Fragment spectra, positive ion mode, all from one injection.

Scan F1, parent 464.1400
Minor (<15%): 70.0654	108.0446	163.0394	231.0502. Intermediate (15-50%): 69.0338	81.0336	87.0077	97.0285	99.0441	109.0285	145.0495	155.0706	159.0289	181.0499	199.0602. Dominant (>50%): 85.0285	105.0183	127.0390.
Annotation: Composition C18H26NO13+; not identified further. Likely class: Tannins. (p = 1.00). Retention 111 s.
Peaks: 231.0502 C9H11O7+; 199.0602 C9H11O5+; 181.0499 C9H9O4+; 163.0394 C9H7O3+; 159.0289 C6H7O5+; 155.0706 C8H11O3+; 145.0495 C6H9O4+; 127.0390 C6H7O3+; 109.0285 C6H5O2+; 105.0183 C3H5O4+; 99.0441 C5H7O2+; 97.0285 C5H5O2+; 87.0077 C3H3O3+; 85.0285 C4H5O2+; 81.0336 C5H5O+; 69.0338 C4H5O+

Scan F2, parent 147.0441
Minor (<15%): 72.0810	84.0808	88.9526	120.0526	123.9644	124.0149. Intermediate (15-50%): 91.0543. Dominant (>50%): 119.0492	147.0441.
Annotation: Composition C9H7O2+; not identified further. (p = 1.00). Retention 111 s.
Peaks: 147.0441 C9H7O2+ precursor; 119.0492 C8H7O+ (loss of CO); 91.0543 C7H7+ (loss of C2O2)

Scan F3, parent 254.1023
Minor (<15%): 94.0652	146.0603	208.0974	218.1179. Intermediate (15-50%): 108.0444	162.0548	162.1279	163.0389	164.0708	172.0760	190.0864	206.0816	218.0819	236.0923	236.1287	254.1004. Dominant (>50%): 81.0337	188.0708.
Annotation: Composition C12H16NO5+; not identified further. (p = 0.99). Retention 112 s.
Possible structures for C12H15NO5 [M+H]+ (probability): O=Cc1ccc2n1CC1(CC(O)C(CO)O1)OC2 (0.27); O=Cc1ccc2n1CC1(CC(O)C(O)CO1)OC2 (0.15); O=Cc1ccc2n1CC1(CC2)OC(O)C(CO)O1 (0.05); not listed (0.53)
Peaks: 254.1004 C12H16NO5+ precursor; 236.0923 C12H14NO4+ (loss of H2O); 218.0819 C12H12NO3+ (loss of 2 H2O); 208.0974 C11H14NO3+ (loss of CH2O2); 206.0816 C11H12NO3+ (loss of CH4O2); 190.0864 C11H12NO2+ (loss of CH2O2 + H2O); 188.0708 C11H10NO2+ (loss of CH6O3); 172.0760 C11H10NO+ (loss of CH6O4); 164.0708 C9H10NO2+ (loss of C3H6O3); 163.0389 C9H7O3+ (loss of C3H9NO2); 162.0548 C9H8NO2+ (loss of C3H8O3); 146.0603 C9H8NO+; 108.0444 C6H6NO+; 94.0652 C6H8N+; 81.0337 C5H5O+

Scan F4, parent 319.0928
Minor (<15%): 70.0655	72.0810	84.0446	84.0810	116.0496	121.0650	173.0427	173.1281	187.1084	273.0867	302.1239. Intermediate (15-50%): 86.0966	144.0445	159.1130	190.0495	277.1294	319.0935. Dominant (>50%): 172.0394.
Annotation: Likely formula C15H14N2O6 ([M+H]+, ion C15H15N2O6+). Likely class: Carboxylic acids and derivatives. (p = 0.92). Retention 114 s.
Possible structures for C15H14N2O6 [M+H]+ (probability): N#CC(=Cc1ccc(O)cc1)C(=O)NC(CCC(=O)O)C(=O)O (in silico) (0.22); not listed (0.78)
Peaks: 319.0935 C15H15N2O6+ precursor; 273.0867 C14H13N2O4+ (loss of CH2O2); 190.0495 C10H8NO3+; 172.0394 C10H6NO2+; 144.0445 C9H6NO+; 121.0650 C8H9O+; 116.0496 C8H6N+; 84.0810 C5H10N+; 84.0446 C4H6NO+; 70.0655 C4H8N+

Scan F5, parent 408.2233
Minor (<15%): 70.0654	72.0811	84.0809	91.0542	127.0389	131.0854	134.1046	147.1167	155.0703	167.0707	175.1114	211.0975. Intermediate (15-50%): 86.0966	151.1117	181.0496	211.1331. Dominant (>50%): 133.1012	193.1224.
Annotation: Likely formula C18H30O9 ([M+NH4]+, ion C18H34NO9+). (p = 0.96). Retention 114 s.
Peaks: 211.1331 C12H19O3+; 193.1224 C12H17O2+; 181.0496 C9H9O4+; 175.1114 C12H15O+; 167.0707 C9H11O3+; 155.0703 C8H11O3+; 151.1117 C10H15O+; 147.1167 C11H15+; 133.1012 C10H13+; 131.0854 C10H11+; 127.0389 C6H7O3+

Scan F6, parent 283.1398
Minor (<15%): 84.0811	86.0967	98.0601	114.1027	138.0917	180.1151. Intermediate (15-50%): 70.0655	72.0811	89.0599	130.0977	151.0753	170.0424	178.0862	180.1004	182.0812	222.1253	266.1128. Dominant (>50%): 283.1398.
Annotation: Formula C12H18N4O4 ([M+H]+), rings plus double bonds: 6. No structure assigned. Retention 114 s.
Peaks: 283.1398 C12H19N4O4+ precursor; 266.1128 C12H16N3O4+ (loss of NH3); 182.0812 C9H12NO3+; 180.1004 C8H12N4O+•; 178.0862 C10H12NO2+; 151.0753 C9H11O2+; 138.0917 C8H12NO+; 130.0977 C5H12N3O+; 114.1027 C5H12N3+; 98.0601 C5H8NO+; 89.0599 C4H9O2+; 86.0967 C5H12N+; 84.0811 C5H10N+; 72.0811 C4H10N+; 70.0655 C4H8N+

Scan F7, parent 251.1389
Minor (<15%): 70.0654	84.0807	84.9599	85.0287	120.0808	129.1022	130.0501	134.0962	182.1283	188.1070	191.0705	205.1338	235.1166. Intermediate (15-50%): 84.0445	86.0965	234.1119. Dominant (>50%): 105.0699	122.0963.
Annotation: Likely formula C13H18N2O3 ([M+H]+, ion C13H19N2O3+). Likely class: Carboxylic acids and derivatives. (p = 0.94). Retention 114 s.
Possible structures for C13H18N2O3 [M+H]+ (probability): 2-amino-5-oxo-5-(2-phenylethylamino)pentanoic acid, NC(CCC(=O)NCCc1ccccc1)C(=O)O (in silico) (0.23); not listed (0.77)
Peaks: 234.1119 C13H16NO3+ (loss of NH3); 205.1338 C12H17N2O+ (loss of CH2O2); 191.0705 C11H11O3+ (loss of C2H8N2); 188.1070 C12H14NO+ (loss of CH5NO2); 130.0501 C5H8NO3+; 129.1022 C6H13N2O+; 122.0963 C8H12N+; 120.0808 C8H10N+; 105.0699 C8H9+; 86.0965 C5H12N+; 84.0807 C5H10N+; 84.0445 C4H6NO+; 70.0654 C4H8N+

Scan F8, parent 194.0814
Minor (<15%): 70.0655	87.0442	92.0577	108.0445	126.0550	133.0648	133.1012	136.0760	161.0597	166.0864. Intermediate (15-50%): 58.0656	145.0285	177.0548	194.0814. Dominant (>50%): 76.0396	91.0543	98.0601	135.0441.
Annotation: Likely formula C10H11NO3 ([M+H]+, ion C10H12NO3+). (p = 0.94). Retention 116 s.
Possible structures for C10H11NO3 [M+H]+ (probability): Phenylacetylglycine, O=C(O)CNC(=O)Cc1ccccc1 (0.47); not listed (0.53)
Peaks: 194.0814 C10H12NO3+ precursor; 177.0548 C10H9O3+ (loss of NH3); 166.0864 C9H12NO2+ (loss of CO); 145.0285 C9H5O2+ (loss of CH7NO); 136.0760 C8H10NO+ (loss of C2H2O2); 135.0441 C8H7O2+ (loss of C2H5NO); 126.0550 C6H8NO2+ (loss of C4H4O); 108.0445 C6H6NO+ (loss of C4H6O2); 98.0601 C5H8NO+ (loss of C5H4O2); 91.0543 C7H7+; 87.0442 C4H7O2+; 76.0396 C2H6NO2+; 70.0655 C4H8N+; 58.0656 C3H8N+

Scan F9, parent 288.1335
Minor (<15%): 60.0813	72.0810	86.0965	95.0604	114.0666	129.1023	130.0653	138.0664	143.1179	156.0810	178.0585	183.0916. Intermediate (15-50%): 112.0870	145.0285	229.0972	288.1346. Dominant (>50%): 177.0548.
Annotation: Composition C15H18N3O3+; not identified further. (p = 0.99). Retention 117 s.
Peaks: 288.1346 C15H18N3O3+ precursor; 229.0972 C13H13N2O2+ (loss of C2H5NO); 183.0916 C12H11N2+; 177.0548 C10H9O3+; 156.0810 C11H10N+; 145.0285 C9H5O2+; 138.0664 C6H8N3O+; 130.0653 C9H8N+; 129.1023 C6H13N2O+; 112.0870 C5H10N3+; 95.0604 C5H7N2+; 86.0965 C5H12N+; 72.0810 C4H10N+; 60.0813 C3H10N+

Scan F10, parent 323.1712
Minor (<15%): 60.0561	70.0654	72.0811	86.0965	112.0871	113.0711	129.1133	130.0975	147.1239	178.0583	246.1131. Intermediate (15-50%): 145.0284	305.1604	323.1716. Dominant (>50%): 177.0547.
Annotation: Likely formula C15H22N4O4 ([M+H]+, ion C15H23N4O4+). Likely class: Cinnamic acids and derivatives. (p = 0.93). Retention 117 s.
Possible structures for C15H22N4O4 [M+H]+ (probability): COc1cc(C=CC(=O)NCCC(O)CNC(=N)N)ccc1O (in silico) (0.11); COc1cc(C=CC(=O)NCC(O)CCNC(=N)N)ccc1O (in silico) (0.03); not listed (0.86)
Peaks: 323.1716 C15H23N4O4+ precursor; 305.1604 C15H21N4O3+ (loss of H2O); 177.0547 C10H9O3+; 147.1239 C5H15N4O+; 145.0284 C9H5O2+; 130.0975 C5H12N3O+; 129.1133 C5H13N4+; 112.0871 C5H10N3+; 86.0965 C5H12N+; 72.0811 C4H10N+; 70.0654 C4H8N+

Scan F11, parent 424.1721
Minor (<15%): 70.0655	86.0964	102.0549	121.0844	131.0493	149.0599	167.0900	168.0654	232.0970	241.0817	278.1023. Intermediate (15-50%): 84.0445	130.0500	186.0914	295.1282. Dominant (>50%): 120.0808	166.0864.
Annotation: Likely formula C19H25N3O8 ([M+H]+, ion C19H26N3O8+). Likely class: Carboxylic acids and derivatives. (p = 0.99). Retention 118 s.
Possible structures for C19H25N3O8 [M+H]+ (probability): NC(CCC(=O)NC(CCC(=O)NC(Cc1ccccc1)C(=O)O)C(=O)O)C(=O)O (in silico) (0.17); NC(CCC(=O)NC(CCC(=O)O)C(=O)NC(Cc1ccccc1)C(=O)O)C(=O)O (in silico) (0.03); not listed (0.80)
Peaks: 295.1282 C14H19N2O5+; 278.1023 C14H16NO5+; 232.0970 C13H14NO3+; 186.0914 C12H12NO+; 166.0864 C9H12NO2+; 131.0493 C9H7O+; 130.0500 C5H8NO3+; 120.0808 C8H10N+; 102.0549 C4H8NO2+; 86.0964 C5H12N+; 84.0445 C4H6NO+; 70.0655 C4H8N+

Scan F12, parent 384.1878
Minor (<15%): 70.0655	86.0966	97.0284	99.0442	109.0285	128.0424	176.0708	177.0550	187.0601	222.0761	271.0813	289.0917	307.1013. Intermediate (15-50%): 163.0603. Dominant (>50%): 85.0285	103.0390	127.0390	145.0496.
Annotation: Likely formula C15H26O10 ([M+NH4]+, ion C15H30NO10+). Likely class: Saccharolipids. (p = 0.99). Retention 119 s.
Possible structures for C15H26O10 [M+NH4]+ (probability): CC(C)OC1OC(COC(=O)CC(C)(O)CC(=O)O)C(O)C(O)C1O (0.22); CC(C)OC1OC(CO)C(OC(=O)CC(C)(O)CC(=O)O)C(O)C1O (0.13); not listed (0.65)
Peaks: 307.1013 C12H19O9+ (loss of C3H11NO); 289.0917 C12H17O8+ (loss of C3H13NO2); 271.0813 C12H15O7+; 187.0601 C8H11O5+; 177.0550 C10H9O3+; 176.0708 C10H10NO2+; 163.0603 C6H11O5+; 145.0496 C6H9O4+; 127.0390 C6H7O3+; 109.0285 C6H5O2+; 103.0390 C4H7O3+; 99.0442 C5H7O2+; 97.0284 C5H5O2+; 85.0285 C4H5O2+

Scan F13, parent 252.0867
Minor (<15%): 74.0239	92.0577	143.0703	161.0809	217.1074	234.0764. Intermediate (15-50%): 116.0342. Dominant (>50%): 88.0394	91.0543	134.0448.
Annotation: Putatively Phenylacetylaspartic acid (C12H13NO5, [M+H]+): c1ccccc1CC(=O)NC(CC(=O)O)C(=O)O. Belongs to Organic acids and derivatives > Carboxylic acids and derivatives. Retention 119 s.
Peaks: 234.0764 C12H12NO4+ (loss of H2O); 134.0448 C4H8NO4+ (piece *NC(CC(=O)O)C(=O)O); 116.0342 C4H6NO3+; 91.0543 C7H7+ benzyl/tropylium; 88.0394 C3H6NO2+; 74.0239 C2H4NO2+

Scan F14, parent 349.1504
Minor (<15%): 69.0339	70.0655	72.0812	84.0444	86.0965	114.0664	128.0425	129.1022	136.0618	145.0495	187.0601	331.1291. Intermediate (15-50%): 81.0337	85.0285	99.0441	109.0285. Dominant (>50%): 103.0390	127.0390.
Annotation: Composition C15H25O9+; not identified further. (p = 1.00). Retention 121 s.
Possible structures for C15H26O10 [M+H-H2O]+ (probability): CC(C)OC1OC(COC(=O)CC(C)(O)CC(=O)O)C(O)C(O)C1O (0.30); CC(C)OC1OC(CO)C(OC(=O)CC(C)(O)CC(=O)O)C(O)C1O (0.07); not listed (0.63)
Peaks: 187.0601 C8H11O5+; 145.0495 C6H9O4+; 127.0390 C6H7O3+; 109.0285 C6H5O2+; 103.0390 C4H7O3+; 99.0441 C5H7O2+; 85.0285 C4H5O2+; 81.0337 C5H5O+; 69.0339 C4H5O+

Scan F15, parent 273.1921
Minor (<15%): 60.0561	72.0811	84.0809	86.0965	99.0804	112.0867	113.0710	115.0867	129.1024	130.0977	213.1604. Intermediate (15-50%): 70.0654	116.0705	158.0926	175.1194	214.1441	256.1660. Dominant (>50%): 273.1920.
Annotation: Tentative: Arg-C6:0 (C12H24N4O3, [M+H]+), CCCCCC(=O)NC(CCCN=C(N)N)C(=O)O, or a close isomer. Retention 122 s.
Peaks: 273.1920 C12H25N4O3+ precursor; 256.1660 C12H22N3O3+ (loss of NH3); 214.1441 C11H20NO3+ (loss of CH5N3); 213.1604 C11H21N2O2+ (loss of CH4N2O); 175.1194 C6H15N4O2+ (loss of C6H10O); 158.0926 C6H12N3O2+; 130.0977 C5H12N3O+; 116.0705 C5H10NO2+; 115.0867 C5H11N2O+; 113.0710 C5H9N2O+; 112.0867 C5H10N3+; 99.0804 C6H11O+; 72.0811 C4H10N+; 70.0654 C4H8N+

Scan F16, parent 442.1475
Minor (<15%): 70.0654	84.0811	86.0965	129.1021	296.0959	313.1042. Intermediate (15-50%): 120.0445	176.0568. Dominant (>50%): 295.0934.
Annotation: Level 2: folic acid | C19H19N7O6 | [M+H]+ | Nc1nc(=O)c2nc(CNc3ccc(C(=O)NC(CCC(=O)O)C(=O)O)cc3)cnc2[nH]1. (Carboxylic acids and derivatives). Retention 123 s.
Peaks: 313.1042 C14H13N6O3+; 176.0568 C7H6N5O+ (piece *Cc1cnc2[nH]c(N)nc(=O)c2n1); 120.0445 C7H6NO+

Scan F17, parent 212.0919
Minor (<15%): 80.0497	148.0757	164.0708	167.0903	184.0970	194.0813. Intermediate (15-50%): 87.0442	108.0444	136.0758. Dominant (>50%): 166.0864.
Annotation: Level 3: related to the [M+H]+ ion of DIBOA, O=C1C(O)Oc2ccccc2N1O, with +C2H6 (+30.0470 Da). Ion C10H14NO4+, neutral C10H13NO4. The link is tentative. Retention 123 s.
Peaks: 194.0813 C10H12NO3+ (loss of H2O); 184.0970 C9H14NO3+ (loss of CO); 166.0864 C9H12NO2+ (loss of CH2O2); 164.0708 C9H10NO2+ (loss of CH4O2); 148.0757 C9H10NO+ (loss of CH2O2 + H2O); 136.0758 C8H10NO+ (loss of C2H4O3); 108.0444 C6H6NO+; 80.0497 C5H6N+

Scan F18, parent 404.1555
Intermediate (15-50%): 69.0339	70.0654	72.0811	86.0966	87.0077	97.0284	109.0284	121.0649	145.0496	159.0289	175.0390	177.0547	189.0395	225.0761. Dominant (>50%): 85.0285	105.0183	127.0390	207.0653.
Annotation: Composition C17H26NO10+; not identified further. (p = 1.00). Retention 125 s.
Peaks: 225.0761 C11H13O5+; 207.0653 C11H11O4+; 189.0395 C7H9O6+; 177.0547 C10H9O3+; 175.0390 C10H7O3+; 159.0289 C6H7O5+; 145.0496 C6H9O4+; 127.0390 C6H7O3+; 121.0649 C8H9O+; 109.0284 C6H5O2+; 105.0183 C3H5O4+; 97.0284 C5H5O2+; 87.0077 C3H3O3+; 85.0285 C4H5O2+; 69.0339 C4H5O+

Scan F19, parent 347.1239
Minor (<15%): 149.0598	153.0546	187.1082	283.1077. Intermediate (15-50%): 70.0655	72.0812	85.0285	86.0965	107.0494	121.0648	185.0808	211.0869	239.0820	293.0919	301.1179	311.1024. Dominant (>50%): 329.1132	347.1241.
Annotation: Tentative composition C17H19N2O6+. (p = 0.69). Retention 127 s.
Possible structures for C17H18N2O6 [M+H]+ (probability): O=C(O)c1cc2c([nH]c3ccccc32)c(C(O)CC(O)C(O)CO)n1 (in silico) (0.11); not listed (0.89)
Peaks: 347.1241 C17H19N2O6+ precursor; 329.1132 C17H17N2O5+ (loss of H2O); 311.1024 C17H15N2O4+ (loss of 2 H2O); 301.1179 C16H17N2O4+ (loss of CH2O2); 293.0919 C17H13N2O3+ (loss of 3 H2O); 283.1077 C16H15N2O3+ (loss of CH2O2 + H2O); 239.0820 C14H11N2O2+; 211.0869 C13H11N2O+; 185.0808 C9H13O4+; 153.0546 C8H9O3+; 149.0598 C9H9O2+; 121.0648 C8H9O+; 107.0494 C7H7O+; 86.0965 C5H12N+; 85.0285 C4H5O2+; 72.0812 C4H10N+; 70.0655 C4H8N+

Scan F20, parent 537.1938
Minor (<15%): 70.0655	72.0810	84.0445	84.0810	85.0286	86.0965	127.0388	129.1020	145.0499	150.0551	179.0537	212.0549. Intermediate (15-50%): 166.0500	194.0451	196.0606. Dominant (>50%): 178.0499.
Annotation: Likely formula C21H29NO14 ([M+NH4]+, ion C21H33N2O14+). (p = 0.98). Retention 128 s.
Peaks: 196.0606 C9H10NO4+; 194.0451 C9H8NO4+; 178.0499 C9H8NO3+; 166.0500 C8H8NO3+; 150.0551 C8H8NO2+; 145.0499 C6H9O4+; 86.0965 C5H12N+; 85.0286 C4H5O2+; 84.0810 C5H10N+; 70.0655 C4H8N+
